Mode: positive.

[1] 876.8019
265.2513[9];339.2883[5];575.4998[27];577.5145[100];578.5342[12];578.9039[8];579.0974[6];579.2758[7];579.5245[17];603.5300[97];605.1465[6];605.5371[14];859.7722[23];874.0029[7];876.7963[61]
[M+NH4]+ of TG 52:2, C55H102O6 (rule-based lipid annotation). Elutes at 636 s.

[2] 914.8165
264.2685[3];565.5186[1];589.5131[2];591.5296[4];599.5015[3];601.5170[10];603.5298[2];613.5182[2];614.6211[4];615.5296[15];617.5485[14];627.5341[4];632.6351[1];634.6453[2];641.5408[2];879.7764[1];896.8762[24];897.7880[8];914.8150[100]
Level 3: TG 55:4 | C58H104O6 | [M+NH4]+. Elutes at 637 s.

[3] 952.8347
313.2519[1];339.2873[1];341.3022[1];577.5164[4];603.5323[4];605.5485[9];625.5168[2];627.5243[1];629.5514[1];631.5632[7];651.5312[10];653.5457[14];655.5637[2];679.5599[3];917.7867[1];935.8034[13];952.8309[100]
[M+NH4]+ of TG 58:6, C61H106O6 (rule-based lipid annotation). Sum composition; the individual chains are not resolved. Elutes at 637 s.

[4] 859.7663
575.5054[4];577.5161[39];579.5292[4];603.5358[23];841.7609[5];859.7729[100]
Unassigned. Elutes at 638 s.

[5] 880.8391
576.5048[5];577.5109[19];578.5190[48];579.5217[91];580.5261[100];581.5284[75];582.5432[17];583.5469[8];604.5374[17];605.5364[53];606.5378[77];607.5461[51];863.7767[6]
Unknown. Elutes at 639 s.

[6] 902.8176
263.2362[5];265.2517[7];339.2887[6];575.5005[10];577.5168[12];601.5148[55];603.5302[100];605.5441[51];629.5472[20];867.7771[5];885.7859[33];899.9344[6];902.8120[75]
Level 3: TG 54:3 | C57H104O6 | [M+NH4]+. Only the total of carbons and double bonds is known. Elutes at 639 s.

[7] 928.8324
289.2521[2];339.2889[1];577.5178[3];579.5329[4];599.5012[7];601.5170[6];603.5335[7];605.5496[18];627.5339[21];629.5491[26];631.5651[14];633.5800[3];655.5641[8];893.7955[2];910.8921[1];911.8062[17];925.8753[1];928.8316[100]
Lipid: TG 56:4 (C59H106O6, [M+NH4]+). Elutes at 644 s.

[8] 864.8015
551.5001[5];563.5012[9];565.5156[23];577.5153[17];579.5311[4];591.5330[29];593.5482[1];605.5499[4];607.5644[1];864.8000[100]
Lipid: TG 51:1 (C54H102O6, [M+NH4]+). Sum composition; the individual chains are not resolved. Elutes at 646 s.

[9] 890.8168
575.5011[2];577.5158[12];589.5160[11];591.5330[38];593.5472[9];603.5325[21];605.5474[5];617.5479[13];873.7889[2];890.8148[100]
Lipid: TG 53:2 (C56H104O6, [M+NH4]+). Sum composition; the individual chains are not resolved. Elutes at 647 s.

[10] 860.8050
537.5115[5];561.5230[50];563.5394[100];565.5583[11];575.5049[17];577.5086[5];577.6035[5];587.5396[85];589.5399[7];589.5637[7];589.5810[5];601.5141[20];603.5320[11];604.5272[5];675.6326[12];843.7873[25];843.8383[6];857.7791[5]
Likely formula C55H102O5 ([M+NH4]+, ion C55H106NO5+). Elutes at 649 s.

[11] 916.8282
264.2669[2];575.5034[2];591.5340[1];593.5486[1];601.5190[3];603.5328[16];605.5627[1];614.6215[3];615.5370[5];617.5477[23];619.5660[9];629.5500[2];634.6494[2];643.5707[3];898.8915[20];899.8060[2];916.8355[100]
Lipid: TG 55:3 (C58H106O6, [M+NH4]+). Elutes at 649 s.

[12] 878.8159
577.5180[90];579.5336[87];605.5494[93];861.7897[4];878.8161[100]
[M+NH4]+ of TG 52:1, C55H104O6 (rule-based lipid annotation). Sum composition; the individual chains are not resolved. Elutes at 652 s.

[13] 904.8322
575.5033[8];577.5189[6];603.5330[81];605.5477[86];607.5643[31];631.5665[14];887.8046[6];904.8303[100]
[M+NH4]+ of TG 54:2, C57H106O6 (rule-based lipid annotation). Elutes at 654 s.

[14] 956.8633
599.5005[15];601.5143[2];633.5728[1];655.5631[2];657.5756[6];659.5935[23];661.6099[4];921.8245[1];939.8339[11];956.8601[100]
Lipid: TG 58:4 (C61H110O6, [M+NH4]+). Only the total of carbons and double bonds is known. Elutes at 657 s.

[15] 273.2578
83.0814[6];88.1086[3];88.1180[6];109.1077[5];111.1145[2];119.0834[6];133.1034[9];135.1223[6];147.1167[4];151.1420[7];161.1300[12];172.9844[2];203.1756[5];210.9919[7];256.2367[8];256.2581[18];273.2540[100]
No annotation. Elutes at 658 s.

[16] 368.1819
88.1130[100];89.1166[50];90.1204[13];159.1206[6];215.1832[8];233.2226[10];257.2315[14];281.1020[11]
Unknown. Elutes at 658 s.

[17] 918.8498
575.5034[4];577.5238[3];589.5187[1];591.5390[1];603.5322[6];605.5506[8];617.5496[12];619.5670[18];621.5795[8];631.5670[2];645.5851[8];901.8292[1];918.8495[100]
Lipid: TG 55:2 (C58H108O6, [M+NH4]+). Elutes at 660 s.

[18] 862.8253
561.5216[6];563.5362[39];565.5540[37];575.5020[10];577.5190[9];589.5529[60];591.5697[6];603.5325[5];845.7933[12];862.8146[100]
Lipid TG O-52:2 (C55H104O5, [M+NH4]+), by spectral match. Sum composition; the individual chains are not resolved. Elutes at 663 s.

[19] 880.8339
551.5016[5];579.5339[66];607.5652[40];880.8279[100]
Level 3: TG 52:0 | C55H106O6 | [M+NH4]+. Elutes at 664 s.

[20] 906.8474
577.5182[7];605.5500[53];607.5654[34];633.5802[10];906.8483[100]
Lipid: TG 54:1 (C57H108O6, [M+NH4]+). Elutes at 666 s.

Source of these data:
Run type: pooled QC
Project: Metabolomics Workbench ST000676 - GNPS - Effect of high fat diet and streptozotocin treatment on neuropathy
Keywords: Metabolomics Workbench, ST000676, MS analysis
